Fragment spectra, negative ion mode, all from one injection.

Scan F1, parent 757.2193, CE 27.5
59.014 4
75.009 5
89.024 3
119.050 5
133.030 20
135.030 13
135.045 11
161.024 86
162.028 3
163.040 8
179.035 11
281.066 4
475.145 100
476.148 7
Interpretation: Tentative composition C33H41O20-. Estimated probability 0.83.
Fragment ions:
  475.145 = C20H27O13-
  281.066 = C13H13O7-
  179.035 = C9H7O4-
  163.040 = C9H7O3-
  161.024 = C9H5O3-
  135.045 = C8H7O2-
  135.030 = C4H7O5-
  133.030 = C8H5O2-
  119.050 = C8H7O-
  75.009 = C2H3O3-
  59.014 = C2H3O2-

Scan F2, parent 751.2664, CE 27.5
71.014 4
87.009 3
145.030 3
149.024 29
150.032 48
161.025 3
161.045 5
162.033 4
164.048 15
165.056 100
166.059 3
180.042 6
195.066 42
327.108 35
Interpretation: Level 4: C32H48O20 | [M-H]-.
Fragment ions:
  327.108 = C15H19O8-
  195.066 = C10H11O4-
  165.056 = C9H9O3-
  164.048 = C9H8O3-•
  161.045 = C6H9O5-
  150.032 = C8H6O3-•
  149.024 = C8H5O3-
  71.014 = C3H3O2-

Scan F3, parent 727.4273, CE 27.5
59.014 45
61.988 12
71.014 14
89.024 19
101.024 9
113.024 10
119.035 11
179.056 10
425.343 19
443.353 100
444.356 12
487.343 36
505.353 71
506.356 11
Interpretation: Ion formula C38H63O13-; adduct and structure open. Estimated probability 0.98.
Fragment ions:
  505.353 = C30H49O6-
  487.343 = C30H47O5-
  443.353 = C29H47O3-
  425.343 = C29H45O2-
  179.056 = C6H11O6-
  119.035 = C4H7O4-
  113.024 = C5H5O3-
  101.024 = C4H5O3-
  89.024 = C3H5O3-
  71.014 = C3H3O2-
  59.014 = C2H3O2-

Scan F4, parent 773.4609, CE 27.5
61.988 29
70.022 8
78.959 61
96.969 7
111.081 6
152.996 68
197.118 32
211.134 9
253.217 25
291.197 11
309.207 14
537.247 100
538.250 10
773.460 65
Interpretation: Ion formula C40H70O12P-; adduct and structure open. Likely class: Glycerophospholipids. Estimated probability 0.99.
Fragment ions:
  773.460 = C40H70O12P- (precursor)
  537.247 = C24H42O11P-
  309.207 = C18H29O4-
  291.197 = C18H27O3-
  253.217 = C16H29O2-
  211.134 = C12H19O3-
  197.118 = C11H17O3-
  152.996 = C3H6O5P-
  111.081 = C7H11O-
  96.969 = H2O4P-
  78.959 = O3P-

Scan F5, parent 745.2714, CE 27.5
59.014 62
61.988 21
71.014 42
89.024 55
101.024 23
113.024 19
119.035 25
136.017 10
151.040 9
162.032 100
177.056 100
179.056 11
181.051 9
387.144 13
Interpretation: Ion formula C37H45O16-; adduct and structure open. Likely class: Lignan glycosides. Estimated probability 0.99.
Fragment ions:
  387.144 = C21H23O7-
  181.051 = C9H9O4-
  179.056 = C6H11O6-
  177.056 = C10H9O3-
  162.032 = C9H6O3-•
  151.040 = C8H7O3-
  136.017 = C7H4O3-•
  119.035 = C4H7O4-
  113.024 = C5H5O3-
  101.024 = C4H5O3-
  89.024 = C3H5O3-
  71.014 = C3H3O2-
  59.014 = C2H3O2-

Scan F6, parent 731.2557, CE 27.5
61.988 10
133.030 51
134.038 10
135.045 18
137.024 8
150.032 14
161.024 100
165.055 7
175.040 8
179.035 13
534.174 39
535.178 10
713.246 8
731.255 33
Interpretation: C36H43O16-; most likely C36H44O16 as [M-H]-. No structure assigned. Estimated probability 0.99.
Fragment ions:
  731.255 = C36H43O16- (precursor)
  713.246 = C36H41O15- (H2O lost)
  534.174 = C26H30O12-•
  179.035 = C9H7O4-
  175.040 = C10H7O3-
  165.055 = C9H9O3-
  161.024 = C9H5O3-
  150.032 = C8H6O3-•
  137.024 = C7H5O3-
  135.045 = C8H7O2-
  134.038 = C8H6O2-•
  133.030 = C8H5O2-

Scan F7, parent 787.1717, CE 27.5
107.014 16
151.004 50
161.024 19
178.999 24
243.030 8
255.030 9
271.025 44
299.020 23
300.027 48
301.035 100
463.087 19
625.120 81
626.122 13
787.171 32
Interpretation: C36H35O20-; most likely C36H36O20 as [M-H]-. No structure assigned. Likely class: Flavonoids. Estimated probability 0.99.
Chance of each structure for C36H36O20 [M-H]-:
  O=C(C=Cc1ccc(O)c(O)c1)OCC1OC(Oc2cc(-c3oc4cc(O)cc(O)c4c(=O)c3OC3OC(CO)C(O)C(O)C3O)ccc2O)C(O)C(O)C1O, p=0.25
  O=C(C=Cc1ccc(O)c(O)c1)OCC1OC(Oc2c(-c3ccc(O)c(O)c3)oc3cc(OC4OC(CO)C(O)C(O)C4O)cc(O)c3c2=O)C(O)C(O)C1O (in silico), p=0.10
  something else, p=0.65
Fragment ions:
  787.171 = C36H35O20- (precursor)
  625.120 = C30H25O15- (C6H10O5 lost)
  463.087 = C21H19O12-
  301.035 = C15H9O7-
  300.027 = C15H8O7-•
  243.030 = C13H7O5-
  161.024 = C9H5O3-

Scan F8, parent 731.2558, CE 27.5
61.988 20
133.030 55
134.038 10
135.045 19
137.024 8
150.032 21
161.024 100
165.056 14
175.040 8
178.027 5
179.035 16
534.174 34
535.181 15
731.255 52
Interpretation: Ion formula C36H43O16-; adduct and structure open. Estimated probability 0.99.
Fragment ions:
  731.255 = C36H43O16- (precursor)
  534.174 = C26H30O12-•
  179.035 = C9H7O4-
  175.040 = C10H7O3-
  165.056 = C9H9O3-
  161.024 = C9H5O3-
  150.032 = C8H6O3-•
  137.024 = C7H5O3-
  135.045 = C8H7O2-
  134.038 = C8H6O2-•
  133.030 = C8H5O2-

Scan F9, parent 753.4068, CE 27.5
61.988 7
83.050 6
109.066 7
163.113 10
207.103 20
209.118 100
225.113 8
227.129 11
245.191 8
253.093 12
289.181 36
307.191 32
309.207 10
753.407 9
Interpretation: C39H61O14- fits the precursor and fragments; [M-H]- of C39H62O14. Structure not assigned.
Fragment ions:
  753.407 = C39H61O14- (precursor)
  309.207 = C18H29O4-
  307.191 = C18H27O4-
  289.181 = C18H25O3-
  253.093 = C9H17O8-
  245.191 = C17H25O-
  227.129 = C12H19O4-
  225.113 = C12H17O4-
  209.118 = C12H17O3-
  207.103 = C12H15O3-
  163.113 = C11H15O-
  109.066 = C7H9O-
  83.050 = C5H7O-

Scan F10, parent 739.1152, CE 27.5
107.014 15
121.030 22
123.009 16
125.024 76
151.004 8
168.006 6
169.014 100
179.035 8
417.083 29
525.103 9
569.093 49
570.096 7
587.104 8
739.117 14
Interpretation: Level 3: related to the [M-H]- ion of 1,2,6-Trigalloylglucose, O=C(OCC1OC(OC(=O)c2cc(O)c(O)c(O)c2)C(OC(=O)c2cc(O)c(O)c(O)c2)C(O)C1O)c1cc(O)c(O)c(O)c1, with +C7H4O (+104.0262 Da). 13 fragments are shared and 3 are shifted. So [M-H]- of C34H28O19. Most simply a benzoyl group added, position undetermined. The formula is firmer than the structure.
Fragment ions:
  739.117 = C34H27O19- (precursor)
  569.093 = C27H21O14- (C7H6O5 lost)
  417.083 = C20H17O10-
  169.014 = C7H5O5-
  125.024 = C6H5O3-

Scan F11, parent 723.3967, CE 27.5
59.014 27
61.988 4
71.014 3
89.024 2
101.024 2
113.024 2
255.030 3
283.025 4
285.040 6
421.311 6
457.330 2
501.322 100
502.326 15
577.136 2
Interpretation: C38H59O13-; most likely C36H56O11 as [M+CH3COO]-. No structure assigned. Estimated probability 0.94.
Fragment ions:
  501.322 = C30H45O6-
  421.311 = C29H41O2-
  285.040 = C15H9O6-
  59.014 = C2H3O2-

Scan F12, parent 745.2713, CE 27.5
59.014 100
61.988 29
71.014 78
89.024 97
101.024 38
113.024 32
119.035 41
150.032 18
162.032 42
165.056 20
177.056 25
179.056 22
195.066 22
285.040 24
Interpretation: Ion formula C37H45O16-; adduct and structure open. Likely class: Lignan glycosides. Estimated probability 0.99.
Fragment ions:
  285.040 = C15H9O6-
  195.066 = C10H11O4-
  179.056 = C6H11O6-
  177.056 = C10H9O3-
  165.056 = C9H9O3-
  162.032 = C9H6O3-•
  150.032 = C8H6O3-•
  119.035 = C4H7O4-
  113.024 = C5H5O3-
  101.024 = C4H5O3-
  89.024 = C3H5O3-
  71.014 = C3H3O2-
  59.014 = C2H3O2-

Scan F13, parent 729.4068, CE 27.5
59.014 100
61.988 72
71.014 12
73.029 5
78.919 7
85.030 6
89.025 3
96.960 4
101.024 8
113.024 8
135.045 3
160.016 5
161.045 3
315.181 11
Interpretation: Ion formula C37H61O14-; adduct and structure open. Estimated probability 0.93.
Fragment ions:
  315.181 = C16H27O6-
  113.024 = C5H5O3-
  101.024 = C4H5O3-
  85.030 = C4H5O2-
  73.029 = C3H5O2-
  71.014 = C3H3O2-
  59.014 = C2H3O2-

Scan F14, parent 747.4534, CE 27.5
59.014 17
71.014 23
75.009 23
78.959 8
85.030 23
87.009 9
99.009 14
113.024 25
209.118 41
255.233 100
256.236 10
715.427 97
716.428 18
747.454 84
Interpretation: C38H67O14-; most likely C38H68O14 as [M-H]-. No structure assigned. Estimated probability 0.94.
Fragment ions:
  747.454 = C38H67O14- (precursor)
  715.427 = C37H63O13- (CH4O lost)
  255.233 = C16H31O2-
  209.118 = C12H17O3-
  113.024 = C5H5O3-
  99.009 = C4H3O3-
  87.009 = C3H3O3-
  85.030 = C4H5O2-
  75.009 = C2H3O3-
  71.014 = C3H3O2-
  59.014 = C2H3O2-

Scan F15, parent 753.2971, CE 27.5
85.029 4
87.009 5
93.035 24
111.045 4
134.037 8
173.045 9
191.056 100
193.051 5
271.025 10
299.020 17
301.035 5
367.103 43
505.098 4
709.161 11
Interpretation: Tentative composition C36H49O17-. Estimated probability 0.57.
Fragment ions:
  367.103 = C17H19O9-
  301.035 = C15H9O7-
  193.051 = C10H9O4-
  191.056 = C7H11O6-
  173.045 = C7H9O5-
  93.035 = C6H5O-
  87.009 = C3H3O3-
  85.029 = C4H5O2-

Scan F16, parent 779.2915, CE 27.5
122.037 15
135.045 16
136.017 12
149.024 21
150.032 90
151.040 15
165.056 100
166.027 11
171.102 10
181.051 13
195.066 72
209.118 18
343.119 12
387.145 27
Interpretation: C41H47O15-; most likely C41H48O15 as [M-H]-. No structure assigned. Estimated probability 0.96.
Chance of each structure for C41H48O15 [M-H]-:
  COc1cc(C(O)C(CO)Oc2ccc(C(O)C(CO)Oc3c(OC)cc(C4OCC5C(c6ccc(O)c(OC)c6)OCC45)cc3OC)cc2OC)ccc1O (in silico), p=0.17
  something else, p=0.83
Fragment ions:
  387.145 = C21H23O7-
  343.119 = C19H19O6-
  209.118 = C12H17O3-
  195.066 = C10H11O4-
  181.051 = C9H9O4-
  171.102 = C9H15O3-
  166.027 = C8H6O4-•
  165.056 = C9H9O3-
  151.040 = C8H7O3-
  150.032 = C8H6O3-•
  149.024 = C8H5O3-
  136.017 = C7H4O3-•
  135.045 = C8H7O2-
  122.037 = C7H6O2-•

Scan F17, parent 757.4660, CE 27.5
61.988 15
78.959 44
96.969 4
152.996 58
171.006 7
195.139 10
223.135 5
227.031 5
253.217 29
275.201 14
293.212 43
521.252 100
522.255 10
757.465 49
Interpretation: Ion formula C40H70O11P-; adduct and structure open. Likely class: Glycerophospholipids. Estimated probability 0.99.
Fragment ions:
  757.465 = C40H70O11P- (precursor)
  521.252 = C24H42O10P-
  293.212 = C18H29O3-
  253.217 = C16H29O2-
  223.135 = C13H19O3-
  195.139 = C12H19O2-
  171.006 = C3H8O6P-
  152.996 = C3H6O5P-
  96.969 = H2O4P-
  78.959 = O3P-

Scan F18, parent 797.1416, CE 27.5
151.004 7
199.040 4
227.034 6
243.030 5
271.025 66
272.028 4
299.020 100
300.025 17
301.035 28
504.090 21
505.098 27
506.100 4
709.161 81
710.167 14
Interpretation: C33H33O23-; most likely C33H34O23 as [M-H]-. No structure assigned. Likely class: Flavonoids. Estimated probability 0.94.
Chance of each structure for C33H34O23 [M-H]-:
  O=C(O)CC(=O)OCC1OC(Oc2cc(O)c3c(=O)c(OC4OC(COC(=O)CC(=O)O)C(O)C(O)C4O)c(-c4ccc(O)c(O)c4)oc3c2)C(O)C(O)C1O (in silico), p=0.15
  O=C(O)CC(=O)OCC1OC(Oc2cc(=O)cc3oc(-c4cc(O)c(O)c(O)c4)c(OC4OC(COC(=O)CC(=O)O)C(O)C(O)C4O)cc2-3)C(O)C(O)C1O, p=0.12
  something else, p=0.73
Fragment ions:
  505.098 = C23H21O13-
  504.090 = C23H20O13-•
  243.030 = C13H7O5-
  227.034 = C13H7O4-
  199.040 = C12H7O3-

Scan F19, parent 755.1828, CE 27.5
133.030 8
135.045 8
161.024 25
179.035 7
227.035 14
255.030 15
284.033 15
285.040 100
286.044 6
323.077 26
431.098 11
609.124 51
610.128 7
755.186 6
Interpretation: C36H35O18-; most likely C36H36O18 as [M-H]-. No structure assigned. Likely class: Flavonoids. Estimated probability 0.94.
Fragment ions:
  755.186 = C36H35O18- (precursor)
  609.124 = C30H25O14- (C6H10O4 lost)
  431.098 = C21H19O10-
  323.077 = C15H15O8-
  285.040 = C15H9O6-
  284.033 = C15H8O6-•
  227.035 = C13H7O4-
  179.035 = C9H7O4-
  161.024 = C9H5O3-
  135.045 = C8H7O2-
  133.030 = C8H5O2-

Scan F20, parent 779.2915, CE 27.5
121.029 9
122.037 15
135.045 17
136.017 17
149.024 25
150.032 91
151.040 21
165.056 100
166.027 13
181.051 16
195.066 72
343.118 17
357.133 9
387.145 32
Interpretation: C41H47O15-; most likely C41H48O15 as [M-H]-. No structure assigned. Estimated probability 0.97.
Chance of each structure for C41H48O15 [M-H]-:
  COc1cc(C(O)C(CO)Oc2ccc(C(O)C(CO)Oc3c(OC)cc(C4OCC5C(c6ccc(O)c(OC)c6)OCC45)cc3OC)cc2OC)ccc1O (in silico), p=0.17
  something else, p=0.83
Fragment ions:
  387.145 = C21H23O7-
  343.118 = C19H19O6-
  195.066 = C10H11O4-
  181.051 = C9H9O4-
  166.027 = C8H6O4-•
  165.056 = C9H9O3-
  151.040 = C8H7O3-
  150.032 = C8H6O3-•
  149.024 = C8H5O3-
  136.017 = C7H4O3-•
  135.045 = C8H7O2-
  122.037 = C7H6O2-•
  121.029 = C7H5O2-

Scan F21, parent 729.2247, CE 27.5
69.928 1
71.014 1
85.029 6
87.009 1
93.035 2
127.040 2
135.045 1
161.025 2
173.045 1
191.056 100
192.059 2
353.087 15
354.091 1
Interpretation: Tentative composition C32H41O19-. Estimated probability 0.81.
Fragment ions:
  353.087 = C16H17O9-
  191.056 = C7H11O6-
  85.029 = C4H5O2-

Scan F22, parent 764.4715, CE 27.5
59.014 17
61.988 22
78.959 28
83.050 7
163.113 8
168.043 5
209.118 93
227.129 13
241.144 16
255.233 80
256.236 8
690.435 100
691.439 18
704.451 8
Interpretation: Ion formula C38H71NO12P-; adduct and structure open. Likely class: Glycerophospholipids. Estimated probability 0.90.
Fragment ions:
  704.451 = C36H67NO10P- (C2H4O2 lost)
  690.435 = C35H65NO10P- (C3H6O2 lost)
  255.233 = C16H31O2-
  241.144 = C13H21O4-
  227.129 = C12H19O4-
  209.118 = C12H17O3-
  168.043 = C4H11NO4P-
  163.113 = C11H15O-
  83.050 = C5H7O-
  78.959 = O3P-
  59.014 = C2H3O2-

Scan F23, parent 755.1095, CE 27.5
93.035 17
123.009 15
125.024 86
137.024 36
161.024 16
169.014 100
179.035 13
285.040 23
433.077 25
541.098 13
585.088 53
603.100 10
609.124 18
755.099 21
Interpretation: Ion formula C34H27O20-; adduct and structure open. Likely class: Carboxylic acids and derivatives. Estimated probability 0.99.
Fragment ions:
  603.100 = C27H23O16- (C7H4O4 lost)
  585.088 = C27H21O15- (C7H6O5 lost)
  433.077 = C20H17O11-
  285.040 = C15H9O6-
  179.035 = C9H7O4-
  169.014 = C7H5O5-
  161.024 = C9H5O3-
  137.024 = C7H5O3-
  125.024 = C6H5O3-
  93.035 = C6H5O-

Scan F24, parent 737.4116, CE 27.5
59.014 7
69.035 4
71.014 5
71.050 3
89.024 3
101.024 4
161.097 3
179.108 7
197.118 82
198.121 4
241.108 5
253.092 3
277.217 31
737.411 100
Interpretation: Tentative composition C39H61O13-. Estimated probability 0.81.
Fragment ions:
  737.411 = C39H61O13- (precursor)
  277.217 = C18H29O2-
  241.108 = C12H17O5-
  197.118 = C11H17O3-
  179.108 = C11H15O2-
  101.024 = C4H5O3-
  71.014 = C3H3O2-
  69.035 = C4H5O-
  59.014 = C2H3O2-

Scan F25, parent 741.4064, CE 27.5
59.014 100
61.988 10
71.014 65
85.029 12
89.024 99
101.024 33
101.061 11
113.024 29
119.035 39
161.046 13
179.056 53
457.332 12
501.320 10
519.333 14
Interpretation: Ion formula C38H61O14-; adduct and structure open. Estimated probability 0.96.
Fragment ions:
  519.333 = C30H47O7-
  457.332 = C29H45O4-
  179.056 = C6H11O6-
  161.046 = C6H9O5-
  119.035 = C4H7O4-
  113.024 = C5H5O3-
  101.061 = C5H9O2-
  101.024 = C4H5O3-
  89.024 = C3H5O3-
  85.029 = C4H5O2-
  71.014 = C3H3O2-
  59.014 = C2H3O2-

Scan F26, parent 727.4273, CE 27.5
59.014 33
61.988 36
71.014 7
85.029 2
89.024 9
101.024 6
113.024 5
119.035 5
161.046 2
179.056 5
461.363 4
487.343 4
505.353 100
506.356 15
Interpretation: Ion formula C38H63O13-; adduct and structure open. Estimated probability 0.94.
Fragment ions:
  505.353 = C30H49O6-
  179.056 = C6H11O6-
  119.035 = C4H7O4-
  113.024 = C5H5O3-
  101.024 = C4H5O3-
  89.024 = C3H5O3-
  71.014 = C3H3O2-
  59.014 = C2H3O2-

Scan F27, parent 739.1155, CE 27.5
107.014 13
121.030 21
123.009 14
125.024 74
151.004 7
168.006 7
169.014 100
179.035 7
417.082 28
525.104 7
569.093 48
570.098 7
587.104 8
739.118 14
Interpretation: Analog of 1,2,6-Trigalloylglucose (O=C(OCC1OC(OC(=O)c2cc(O)c(O)c(O)c2)C(OC(=O)c2cc(O)c(O)c(O)c2)C(O)C1O)c1cc(O)c(O)c(O)c1); mass difference +104.0262, +C7H4O. (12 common, 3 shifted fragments) Ion C34H27O19-, neutral C34H28O19. Probably a benzoyl group added; the site is not known. The link is tentative.
Fragment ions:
  739.118 = C34H27O19- (precursor)
  569.093 = C27H21O14- (C7H6O5 lost)
  417.082 = C20H17O10-
  169.014 = C7H5O5-
  125.024 = C6H5O3-

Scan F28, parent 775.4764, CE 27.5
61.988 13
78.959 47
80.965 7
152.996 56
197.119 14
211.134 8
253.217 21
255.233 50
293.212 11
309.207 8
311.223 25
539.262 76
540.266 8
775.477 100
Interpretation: Ion formula C40H72O12P-; adduct and structure open. Likely class: Glycerophospholipids. Estimated probability 0.97.
Fragment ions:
  775.477 = C40H72O12P- (precursor)
  539.262 = C24H44O11P-
  311.223 = C18H31O4-
  309.207 = C18H29O4-
  293.212 = C18H29O3-
  255.233 = C16H31O2-
  253.217 = C16H29O2-
  211.134 = C12H19O3-
  197.119 = C11H17O3-
  152.996 = C3H6O5P-
  78.959 = O3P-

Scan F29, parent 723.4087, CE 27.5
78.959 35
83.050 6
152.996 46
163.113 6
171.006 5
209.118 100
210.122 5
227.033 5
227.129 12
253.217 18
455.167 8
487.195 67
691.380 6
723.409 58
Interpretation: C35H64O13P-; most likely C35H65O13P as [M-H]-. No structure assigned. Likely class: Glycerophospholipids. Estimated probability 0.97.
Fragment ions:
  723.409 = C35H64O13P- (precursor)
  487.195 = C19H36O12P-
  253.217 = C16H29O2-
  227.129 = C12H19O4-
  227.033 = C6H12O7P-
  209.118 = C12H17O3-
  171.006 = C3H8O6P-
  163.113 = C11H15O-
  152.996 = C3H6O5P-
  83.050 = C5H7O-
  78.959 = O3P-

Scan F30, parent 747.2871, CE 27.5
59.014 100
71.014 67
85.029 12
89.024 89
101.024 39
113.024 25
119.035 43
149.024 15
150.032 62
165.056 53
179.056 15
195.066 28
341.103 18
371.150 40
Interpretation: Tentative composition C37H47O16-. Estimated probability 0.57.
Fragment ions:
  371.150 = C21H23O6-
  341.103 = C19H17O6-
  195.066 = C10H11O4-
  179.056 = C6H11O6-
  165.056 = C9H9O3-
  150.032 = C8H6O3-•
  149.024 = C8H5O3-
  119.035 = C4H7O4-
  113.024 = C5H5O3-
  101.024 = C4H5O3-
  89.024 = C3H5O3-
  85.029 = C4H5O2-
  71.014 = C3H3O2-
  59.014 = C2H3O2-

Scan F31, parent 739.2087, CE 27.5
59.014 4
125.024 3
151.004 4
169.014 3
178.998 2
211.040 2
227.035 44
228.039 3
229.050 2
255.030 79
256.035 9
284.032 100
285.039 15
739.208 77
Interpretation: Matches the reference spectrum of Clitorin. Formula C33H40O19, ion [M-H]-, structure CC1OC(OCC2OC(Oc3c(-c4ccc(O)cc4)oc4cc(O)cc(O)c4c3=O)C(OC3OC(C)C(O)C(O)C3O)C(O)C2O)C(O)C(O)C1O. No standard was run, so an isomer is possible. Class: Phenylpropanoids and polyketides / Flavonoids.
Fragment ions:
  739.208 = C33H39O19- (precursor)
  284.032 = C15H8O6-•
  227.035 = C13H7O4-
  211.040 = C13H7O3-

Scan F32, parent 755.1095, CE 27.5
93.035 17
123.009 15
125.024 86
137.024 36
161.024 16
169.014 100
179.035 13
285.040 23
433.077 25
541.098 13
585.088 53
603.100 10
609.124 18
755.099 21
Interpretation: Ion formula C34H27O20-; adduct and structure open. Likely class: Carboxylic acids and derivatives. Estimated probability 0.99.
Fragment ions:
  603.100 = C27H23O16- (C7H4O4 lost)
  585.088 = C27H21O15- (C7H6O5 lost)
  433.077 = C20H17O11-
  285.040 = C15H9O6-
  179.035 = C9H7O4-
  169.014 = C7H5O5-
  161.024 = C9H5O3-
  137.024 = C7H5O3-
  125.024 = C6H5O3-
  93.035 = C6H5O-

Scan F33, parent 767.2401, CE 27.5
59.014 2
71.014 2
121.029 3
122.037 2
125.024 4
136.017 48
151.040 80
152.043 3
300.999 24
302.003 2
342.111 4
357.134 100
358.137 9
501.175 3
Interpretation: C35H43O19-; most likely C35H44O19 as [M-H]-. No structure assigned. Likely class: Lignan glycosides. Estimated probability 0.97.
Fragment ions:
  357.134 = C20H21O6-
  151.040 = C8H7O3-
  136.017 = C7H4O3-•

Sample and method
Organism listed for the study: Rosa multiflora
Acquired on: Q Exactive
Title: Reference metabolome of Rosa multiflora, several tissues, redundant spectra removed
